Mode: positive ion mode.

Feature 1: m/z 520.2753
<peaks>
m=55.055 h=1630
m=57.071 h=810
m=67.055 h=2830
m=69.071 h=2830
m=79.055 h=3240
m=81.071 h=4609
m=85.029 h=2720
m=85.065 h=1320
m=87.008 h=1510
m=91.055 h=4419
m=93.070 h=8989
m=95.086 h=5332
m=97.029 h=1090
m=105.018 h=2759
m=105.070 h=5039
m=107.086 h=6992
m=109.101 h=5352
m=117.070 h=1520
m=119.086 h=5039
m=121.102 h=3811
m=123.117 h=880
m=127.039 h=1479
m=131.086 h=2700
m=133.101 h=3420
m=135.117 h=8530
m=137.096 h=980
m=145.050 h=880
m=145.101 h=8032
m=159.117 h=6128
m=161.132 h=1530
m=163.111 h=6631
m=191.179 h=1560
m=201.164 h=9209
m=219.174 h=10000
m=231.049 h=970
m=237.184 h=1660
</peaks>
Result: C24H42NO11+; most likely C24H38O11 as [M+NH4]+. No structure assigned. Energy setting: 27.5.
Peaks:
  55.055 C4H7+
  57.071 C4H9+
  67.055 C5H7+
  69.071 C5H9+
  79.055 C6H7+
  81.071 C6H9+
  85.029 C4H5O2+
  85.065 C5H9O+
  87.008 C3H3O3+
  91.055 C7H7+
  93.070 C7H9+
  95.086 C7H11+
  97.029 C5H5O2+
  105.018 C3H5O4+
  105.070 C8H9+
  107.086 C8H11+
  109.101 C8H13+
  117.070 C9H9+
  119.086 C9H11+
  121.102 C9H13+
  123.117 C9H15+
  127.039 C6H7O3+
  131.086 C10H11+
  133.101 C10H13+
  135.117 C10H15+
  137.096 C9H13O+
  145.050 C6H9O4+
  145.101 C11H13+
  159.117 C12H15+
  161.132 C12H17+
  163.111 C11H15O+
  191.179 C14H23+
  201.164 C15H21+
  219.174 C15H23O+
  237.184 C15H25O2+

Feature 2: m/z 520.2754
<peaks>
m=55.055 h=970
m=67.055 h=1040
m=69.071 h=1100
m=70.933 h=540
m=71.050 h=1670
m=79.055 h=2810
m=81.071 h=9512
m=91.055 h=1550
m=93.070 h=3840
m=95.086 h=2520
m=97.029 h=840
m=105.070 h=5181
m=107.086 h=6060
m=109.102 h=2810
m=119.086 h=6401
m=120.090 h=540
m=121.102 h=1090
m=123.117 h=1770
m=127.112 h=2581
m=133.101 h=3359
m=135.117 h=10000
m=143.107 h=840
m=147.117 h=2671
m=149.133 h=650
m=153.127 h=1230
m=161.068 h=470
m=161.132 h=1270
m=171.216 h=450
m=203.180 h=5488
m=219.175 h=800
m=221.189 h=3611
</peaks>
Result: C24H42NO11+; most likely C24H38O11 as [M+NH4]+. No structure assigned. Class: Prenol lipids. Energy setting: 27.5.
Peaks:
  55.055 C4H7+
  67.055 C5H7+
  69.071 C5H9+
  71.050 C4H7O+
  79.055 C6H7+
  81.071 C6H9+
  91.055 C7H7+
  93.070 C7H9+
  95.086 C7H11+
  97.029 C5H5O2+
  105.070 C8H9+
  107.086 C8H11+
  109.102 C8H13+
  119.086 C9H11+
  121.102 C9H13+
  123.117 C9H15+
  127.112 C8H15O+
  133.101 C10H13+
  135.117 C10H15+
  143.107 C8H15O2+
  147.117 C11H15+
  149.133 C11H17+
  153.127 C10H17O+
  161.132 C12H17+
  203.180 C15H23+
  219.175 C15H23O+
  221.189 C15H25O+

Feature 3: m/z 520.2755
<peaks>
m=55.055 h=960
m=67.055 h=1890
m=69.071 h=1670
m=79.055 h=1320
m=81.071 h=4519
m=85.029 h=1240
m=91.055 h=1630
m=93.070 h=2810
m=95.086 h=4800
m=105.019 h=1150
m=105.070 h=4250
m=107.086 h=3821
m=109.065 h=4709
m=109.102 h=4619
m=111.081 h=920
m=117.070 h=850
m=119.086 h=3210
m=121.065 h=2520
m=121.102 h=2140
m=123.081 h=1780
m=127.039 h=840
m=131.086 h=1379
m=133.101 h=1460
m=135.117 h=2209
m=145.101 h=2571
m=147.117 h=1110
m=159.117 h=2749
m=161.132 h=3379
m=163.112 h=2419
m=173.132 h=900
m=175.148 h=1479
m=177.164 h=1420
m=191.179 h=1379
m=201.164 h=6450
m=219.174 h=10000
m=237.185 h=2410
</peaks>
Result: C24H42NO11+; most likely C24H38O11 as [M+NH4]+. No structure assigned. Energy setting: 27.5.
Peaks:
  55.055 C4H7+
  67.055 C5H7+
  69.071 C5H9+
  79.055 C6H7+
  81.071 C6H9+
  85.029 C4H5O2+
  91.055 C7H7+
  93.070 C7H9+
  95.086 C7H11+
  105.019 C3H5O4+
  105.070 C8H9+
  107.086 C8H11+
  109.065 C7H9O+
  109.102 C8H13+
  111.081 C7H11O+
  117.070 C9H9+
  119.086 C9H11+
  121.065 C8H9O+
  121.102 C9H13+
  123.081 C8H11O+
  127.039 C6H7O3+
  131.086 C10H11+
  133.101 C10H13+
  135.117 C10H15+
  145.101 C11H13+
  147.117 C11H15+
  159.117 C12H15+
  161.132 C12H17+
  163.112 C11H15O+
  173.132 C13H17+
  175.148 C13H19+
  177.164 C13H21+
  191.179 C14H23+
  201.164 C15H21+
  219.174 C15H23O+
  237.185 C15H25O2+

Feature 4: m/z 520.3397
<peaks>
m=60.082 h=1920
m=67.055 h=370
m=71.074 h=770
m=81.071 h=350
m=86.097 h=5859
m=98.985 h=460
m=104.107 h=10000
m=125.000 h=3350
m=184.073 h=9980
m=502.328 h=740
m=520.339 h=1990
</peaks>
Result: LPC 18:2, C26H50NO7P, [M+H]+; lysophosphatidylcholine by its class-specific fragments. Energy setting: 27.5.
Peaks:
  60.082 C3H10N+
  86.097 C5H12N+
  98.985 H4O4P+
  104.107 C5H14NO+
  125.000 C2H6O4P+
  184.073 C5H15NO4P+
  520.339 precursor

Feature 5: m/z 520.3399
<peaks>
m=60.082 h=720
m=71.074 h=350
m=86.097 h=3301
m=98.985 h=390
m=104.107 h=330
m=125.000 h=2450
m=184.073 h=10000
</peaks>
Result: LPC 18:2, C26H50NO7P, [M+H]+; lysophosphatidylcholine by its class-specific fragments. Double-bond position and branching are not determined. Energy setting: 27.5.
Peaks:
  60.082 C3H10N+
  86.097 C5H12N+
  125.000 C2H6O4P+
  184.073 C5H15NO4P+

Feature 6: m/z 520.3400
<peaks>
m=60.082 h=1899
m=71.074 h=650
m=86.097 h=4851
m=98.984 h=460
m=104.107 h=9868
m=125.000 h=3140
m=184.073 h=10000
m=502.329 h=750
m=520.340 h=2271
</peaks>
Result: [M+H]+ of LPC 18:2, C26H50NO7P (rule-based lipid annotation). Energy setting: 27.5.
Peaks:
  60.082 C3H10N+
  86.097 C5H12N+
  98.984 H4O4P+
  104.107 C5H14NO+
  125.000 C2H6O4P+
  184.073 C5H15NO4P+
  502.329 C26H49NO6P+ (loss of H2O)
  520.340 precursor

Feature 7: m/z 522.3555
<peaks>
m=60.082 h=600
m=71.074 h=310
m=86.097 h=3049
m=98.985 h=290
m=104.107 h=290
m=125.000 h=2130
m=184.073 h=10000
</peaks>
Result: [M+H]+ of LPC 18:1, C26H52NO7P (rule-based lipid annotation). Energy setting: 27.5.
Peaks:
  60.082 C3H10N+
  86.097 C5H12N+
  125.000 C2H6O4P+
  184.073 C5H15NO4P+

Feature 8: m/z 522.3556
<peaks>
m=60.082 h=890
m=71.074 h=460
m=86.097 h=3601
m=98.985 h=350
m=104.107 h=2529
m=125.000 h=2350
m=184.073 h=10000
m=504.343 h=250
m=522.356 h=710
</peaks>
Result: [M+H]+ of LPC 18:1, C26H52NO7P (rule-based lipid annotation). Energy setting: 27.5.
Peaks:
  60.082 C3H10N+
  86.097 C5H12N+
  104.107 C5H14NO+
  125.000 C2H6O4P+
  184.073 C5H15NO4P+
  522.356 precursor

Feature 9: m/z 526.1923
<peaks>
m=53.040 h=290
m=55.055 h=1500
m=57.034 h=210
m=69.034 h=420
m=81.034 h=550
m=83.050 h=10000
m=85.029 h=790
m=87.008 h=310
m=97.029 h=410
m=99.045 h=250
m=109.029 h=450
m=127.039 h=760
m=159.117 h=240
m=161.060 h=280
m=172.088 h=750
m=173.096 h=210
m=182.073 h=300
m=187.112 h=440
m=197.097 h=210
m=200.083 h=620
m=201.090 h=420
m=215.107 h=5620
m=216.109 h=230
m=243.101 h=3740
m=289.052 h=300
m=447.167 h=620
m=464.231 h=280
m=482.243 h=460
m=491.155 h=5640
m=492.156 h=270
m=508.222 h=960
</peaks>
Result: C24H32NO12+; most likely C24H28O12 as [M+NH4]+. No structure assigned. Energy setting: 27.5.
Peaks:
  55.055 C4H7+
  69.034 C4H5O+
  81.034 C5H5O+
  83.050 C5H7O+
  85.029 C4H5O2+
  97.029 C5H5O2+
  109.029 C6H5O2+
  127.039 C6H7O3+
  187.112 C13H15O+
  215.107 C14H15O2+
  243.101 C15H15O3+
  447.167 C23H27O9+ (loss of CH5NO3)
  491.155 C24H27O11+ (loss of H2O + NH3)

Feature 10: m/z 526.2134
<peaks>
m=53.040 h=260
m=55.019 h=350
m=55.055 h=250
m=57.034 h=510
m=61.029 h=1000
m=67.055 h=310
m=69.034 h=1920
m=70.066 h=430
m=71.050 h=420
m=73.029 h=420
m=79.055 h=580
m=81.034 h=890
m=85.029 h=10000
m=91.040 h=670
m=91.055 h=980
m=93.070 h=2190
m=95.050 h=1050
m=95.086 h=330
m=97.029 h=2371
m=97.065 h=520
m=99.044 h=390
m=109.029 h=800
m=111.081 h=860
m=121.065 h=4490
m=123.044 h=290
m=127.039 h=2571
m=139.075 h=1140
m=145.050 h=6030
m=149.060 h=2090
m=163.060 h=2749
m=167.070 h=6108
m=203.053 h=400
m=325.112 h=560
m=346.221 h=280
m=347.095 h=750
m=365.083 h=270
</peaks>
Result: C21H36NO14+; most likely C21H32O14 as [M+NH4]+. No structure assigned. Energy setting: 27.5.
Peaks:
  57.034 C3H5O+
  61.029 C2H5O2+
  69.034 C4H5O+
  71.050 C4H7O+
  73.029 C3H5O2+
  79.055 C6H7+
  81.034 C5H5O+
  85.029 C4H5O2+
  91.040 C3H7O3+
  91.055 C7H7+
  93.070 C7H9+
  95.050 C6H7O+
  97.029 C5H5O2+
  97.065 C6H9O+
  109.029 C6H5O2+
  111.081 C7H11O+
  121.065 C8H9O+
  127.039 C6H7O3+
  139.075 C8H11O2+
  145.050 C6H9O4+
  149.060 C9H9O2+
  163.060 C6H11O5+
  167.070 C9H11O3+
  325.112 C12H21O10+

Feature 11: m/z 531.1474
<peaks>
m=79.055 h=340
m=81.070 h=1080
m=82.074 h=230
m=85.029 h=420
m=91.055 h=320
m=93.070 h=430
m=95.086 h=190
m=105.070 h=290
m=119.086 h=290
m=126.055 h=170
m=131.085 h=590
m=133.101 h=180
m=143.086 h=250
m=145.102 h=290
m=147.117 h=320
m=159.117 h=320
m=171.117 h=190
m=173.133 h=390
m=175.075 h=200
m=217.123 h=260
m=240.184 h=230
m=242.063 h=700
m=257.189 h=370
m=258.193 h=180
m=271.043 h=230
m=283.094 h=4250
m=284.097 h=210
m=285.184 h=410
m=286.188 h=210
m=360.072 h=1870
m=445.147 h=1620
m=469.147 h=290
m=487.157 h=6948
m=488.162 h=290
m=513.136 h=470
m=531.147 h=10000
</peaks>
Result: C24H28NaO12+; most likely C24H28O12 as [M+Na]+. No structure assigned. Energy setting: 27.5.
Peaks:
  79.055 C6H7+
  81.070 C6H9+
  85.029 C4H5O2+
  91.055 C7H7+
  93.070 C7H9+
  105.070 C8H9+
  119.086 C9H11+
  131.085 C10H11+
  145.102 C11H13+
  147.117 C11H15+
  159.117 C12H15+
  173.133 C13H17+
  283.094 C15H16NaO4+
  445.147 C21H26NaO9+ (loss of C3H2O3)
  469.147 C23H26NaO9+ (loss of CH2O3)
  487.157 C23H28NaO10+ (loss of CO2)
  513.136 C24H26NaO11+ (loss of H2O)
  531.147 precursor

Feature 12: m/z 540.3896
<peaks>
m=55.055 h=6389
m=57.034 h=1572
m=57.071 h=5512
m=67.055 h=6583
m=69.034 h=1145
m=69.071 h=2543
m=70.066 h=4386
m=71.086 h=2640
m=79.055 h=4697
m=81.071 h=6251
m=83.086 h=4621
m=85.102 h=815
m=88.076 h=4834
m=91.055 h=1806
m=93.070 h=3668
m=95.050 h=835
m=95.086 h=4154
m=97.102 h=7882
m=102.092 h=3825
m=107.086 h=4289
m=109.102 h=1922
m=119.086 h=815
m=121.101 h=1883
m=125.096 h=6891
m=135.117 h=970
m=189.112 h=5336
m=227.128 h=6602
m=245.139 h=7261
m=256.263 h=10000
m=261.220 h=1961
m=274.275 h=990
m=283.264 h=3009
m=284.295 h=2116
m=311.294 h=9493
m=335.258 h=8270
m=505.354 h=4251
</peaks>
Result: The ion is C30H54NO7+. Energy setting: 27.5.
Peaks:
  55.055 C4H7+
  57.034 C3H5O+
  57.071 C4H9+
  67.055 C5H7+
  69.034 C4H5O+
  69.071 C5H9+
  71.086 C5H11+
  79.055 C6H7+
  81.071 C6H9+
  83.086 C6H11+
  85.102 C6H13+
  91.055 C7H7+
  93.070 C7H9+
  95.050 C6H7O+
  95.086 C7H11+
  97.102 C7H13+
  107.086 C8H11+
  109.102 C8H13+
  119.086 C9H11+
  121.101 C9H13+
  125.096 C8H13O+
  135.117 C10H15+
  189.112 C9H17O4+
  227.128 C12H19O4+
  245.139 C12H21O5+
  256.263 C16H34NO+
  274.275 C16H36NO2+
  283.264 C18H35O2+
  284.295 C18H38NO+
  311.294 C20H39O2+
  335.258 C21H35O3+
  505.354 C30H49O6+ (loss of H2O + NH3)

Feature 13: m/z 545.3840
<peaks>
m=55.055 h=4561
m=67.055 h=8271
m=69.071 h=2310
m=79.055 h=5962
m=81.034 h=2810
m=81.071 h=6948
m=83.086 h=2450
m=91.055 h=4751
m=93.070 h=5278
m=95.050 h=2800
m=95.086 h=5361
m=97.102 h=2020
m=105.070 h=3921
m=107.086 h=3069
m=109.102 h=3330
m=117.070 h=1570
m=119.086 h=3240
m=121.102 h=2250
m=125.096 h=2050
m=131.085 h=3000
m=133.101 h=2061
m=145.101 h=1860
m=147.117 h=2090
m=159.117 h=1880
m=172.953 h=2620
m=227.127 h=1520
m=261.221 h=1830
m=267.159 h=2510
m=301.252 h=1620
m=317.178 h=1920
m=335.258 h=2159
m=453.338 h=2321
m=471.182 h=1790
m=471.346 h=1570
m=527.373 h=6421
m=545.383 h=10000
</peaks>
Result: The ion is C33H53O6+. Energy setting: 27.5.
Peaks:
  55.055 C4H7+
  67.055 C5H7+
  69.071 C5H9+
  79.055 C6H7+
  81.034 C5H5O+
  81.071 C6H9+
  83.086 C6H11+
  91.055 C7H7+
  93.070 C7H9+
  95.050 C6H7O+
  95.086 C7H11+
  97.102 C7H13+
  105.070 C8H9+
  107.086 C8H11+
  109.102 C8H13+
  117.070 C9H9+
  119.086 C9H11+
  121.102 C9H13+
  125.096 C8H13O+
  131.085 C10H11+
  133.101 C10H13+
  145.101 C11H13+
  147.117 C11H15+
  159.117 C12H15+
  261.221 C18H29O+
  267.159 C15H23O4+
  335.258 C21H35O3+
  453.338 C30H45O3+ (loss of C3H8O3)
  527.373 C33H51O5+ (loss of H2O)
  545.383 precursor

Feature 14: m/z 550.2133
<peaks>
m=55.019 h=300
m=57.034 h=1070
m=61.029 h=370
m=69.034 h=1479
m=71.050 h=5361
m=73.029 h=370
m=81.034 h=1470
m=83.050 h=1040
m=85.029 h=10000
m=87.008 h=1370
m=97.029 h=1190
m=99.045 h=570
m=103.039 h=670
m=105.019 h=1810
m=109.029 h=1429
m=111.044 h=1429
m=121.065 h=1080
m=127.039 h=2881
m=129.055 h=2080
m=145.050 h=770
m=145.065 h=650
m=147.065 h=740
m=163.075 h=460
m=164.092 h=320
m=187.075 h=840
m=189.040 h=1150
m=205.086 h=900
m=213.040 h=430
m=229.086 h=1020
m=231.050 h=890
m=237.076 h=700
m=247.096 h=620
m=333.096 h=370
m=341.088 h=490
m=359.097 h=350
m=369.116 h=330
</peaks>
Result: C23H36NO14+; most likely C23H32O14 as [M+NH4]+. No structure assigned. Energy setting: 27.5.
Ranked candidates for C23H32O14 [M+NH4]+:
  CC1OC(OC2C(OCCc3ccc(O)cc3)OC(COC(=O)CC(=O)O)C(O)C2O)C(O)C(O)C1O (in silico): 13%
  something else: 87%
Peaks:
  57.034 C3H5O+
  69.034 C4H5O+
  71.050 C4H7O+
  81.034 C5H5O+
  83.050 C5H7O+
  85.029 C4H5O2+
  87.008 C3H3O3+
  97.029 C5H5O2+
  99.045 C5H7O2+
  103.039 C4H7O3+
  105.019 C3H5O4+
  109.029 C6H5O2+
  111.044 C6H7O2+
  121.065 C8H9O+
  127.039 C6H7O3+
  129.055 C6H9O3+
  145.050 C6H9O4+
  145.065 C10H9O+
  147.065 C6H11O4+
  163.075 C10H11O2+
  187.075 C12H11O2+
  189.040 C7H9O6+
  205.086 C12H13O3+
  213.040 C9H9O6+
  229.086 C14H13O3+
  231.050 C9H11O7+
  237.076 C12H13O5+
  247.096 C14H15O4+
  341.088 C15H17O9+

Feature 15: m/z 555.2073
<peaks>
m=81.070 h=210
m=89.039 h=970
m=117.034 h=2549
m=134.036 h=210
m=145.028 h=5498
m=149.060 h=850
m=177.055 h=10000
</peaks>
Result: The ion is C26H35O13+. Energy setting: 27.5.
Peaks:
  89.039 C7H5+
  117.034 C8H5O+
  145.028 C9H5O2+
  149.060 C9H9O2+
  177.055 C10H9O3+

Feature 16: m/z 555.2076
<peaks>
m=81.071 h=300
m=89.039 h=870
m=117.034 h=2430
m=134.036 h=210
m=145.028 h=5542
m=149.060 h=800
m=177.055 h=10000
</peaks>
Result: The ion is C26H35O13+. Energy setting: 27.5.
Peaks:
  89.039 C7H5+
  117.034 C8H5O+
  145.028 C9H5O2+
  149.060 C9H9O2+
  177.055 C10H9O3+

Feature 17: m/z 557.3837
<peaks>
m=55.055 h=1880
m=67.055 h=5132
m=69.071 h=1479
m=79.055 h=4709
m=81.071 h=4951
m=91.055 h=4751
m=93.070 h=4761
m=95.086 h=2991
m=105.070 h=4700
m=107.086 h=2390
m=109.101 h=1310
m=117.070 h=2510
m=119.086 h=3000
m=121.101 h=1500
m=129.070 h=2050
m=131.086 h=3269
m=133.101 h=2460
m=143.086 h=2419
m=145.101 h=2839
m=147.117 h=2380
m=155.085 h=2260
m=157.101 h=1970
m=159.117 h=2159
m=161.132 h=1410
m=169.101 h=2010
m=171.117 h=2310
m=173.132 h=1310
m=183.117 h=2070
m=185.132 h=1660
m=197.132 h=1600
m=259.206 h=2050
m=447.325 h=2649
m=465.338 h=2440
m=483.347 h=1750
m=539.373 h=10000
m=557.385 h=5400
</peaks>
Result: The ion is C34H53O6+. Energy setting: 27.5.
Peaks:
  55.055 C4H7+
  67.055 C5H7+
  69.071 C5H9+
  79.055 C6H7+
  81.071 C6H9+
  91.055 C7H7+
  93.070 C7H9+
  95.086 C7H11+
  105.070 C8H9+
  107.086 C8H11+
  109.101 C8H13+
  117.070 C9H9+
  119.086 C9H11+
  121.101 C9H13+
  129.070 C10H9+
  131.086 C10H11+
  133.101 C10H13+
  143.086 C11H11+
  145.101 C11H13+
  147.117 C11H15+
  155.085 C12H11+
  157.101 C12H13+
  159.117 C12H15+
  161.132 C12H17+
  169.101 C13H13+
  171.117 C13H15+
  173.132 C13H17+
  183.117 C14H15+
  185.132 C14H17+
  197.132 C15H17+
  259.206 C18H27O+
  447.325 C31H43O2+ (loss of C3H10O4)
  465.338 C31H45O3+ (loss of C3H8O3)
  483.347 C31H47O4+ (loss of C3H6O2)
  539.373 C34H51O5+ (loss of H2O)
  557.385 precursor

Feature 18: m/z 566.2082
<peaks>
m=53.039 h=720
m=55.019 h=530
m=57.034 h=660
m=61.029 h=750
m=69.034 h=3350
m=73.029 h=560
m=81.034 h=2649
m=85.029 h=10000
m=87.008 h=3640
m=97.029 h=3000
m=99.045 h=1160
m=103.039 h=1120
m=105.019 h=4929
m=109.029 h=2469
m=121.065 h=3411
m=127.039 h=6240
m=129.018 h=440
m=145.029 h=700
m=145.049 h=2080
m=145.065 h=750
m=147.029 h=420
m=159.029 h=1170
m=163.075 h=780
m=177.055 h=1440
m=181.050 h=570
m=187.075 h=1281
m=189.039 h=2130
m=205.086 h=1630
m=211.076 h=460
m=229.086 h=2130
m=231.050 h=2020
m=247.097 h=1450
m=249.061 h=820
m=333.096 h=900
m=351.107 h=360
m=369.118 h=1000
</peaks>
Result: C23H36NO15+; most likely C23H32O15 as [M+NH4]+. No structure assigned. Energy setting: 27.5.
Peaks:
  53.039 C4H5+
  55.019 C3H3O+
  57.034 C3H5O+
  61.029 C2H5O2+
  69.034 C4H5O+
  73.029 C3H5O2+
  81.034 C5H5O+
  85.029 C4H5O2+
  87.008 C3H3O3+
  97.029 C5H5O2+
  99.045 C5H7O2+
  103.039 C4H7O3+
  105.019 C3H5O4+
  109.029 C6H5O2+
  121.065 C8H9O+
  127.039 C6H7O3+
  129.018 C5H5O4+
  145.029 C9H5O2+
  145.049 C6H9O4+
  145.065 C10H9O+
  147.029 C5H7O5+
  159.029 C6H7O5+
  163.075 C10H11O2+
  177.055 C10H9O3+
  181.050 C9H9O4+
  187.075 C12H11O2+
  189.039 C7H9O6+
  205.086 C12H13O3+
  211.076 C14H11O2+
  229.086 C14H13O3+
  231.050 C9H11O7+
  247.097 C14H15O4+
  249.061 C9H13O8+
  369.118 C17H21O9+ (loss of C6H15NO6)

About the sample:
Organism listed for the study: Leonurus japonicus
Mass spectrometer: Q Exactive
Dataset: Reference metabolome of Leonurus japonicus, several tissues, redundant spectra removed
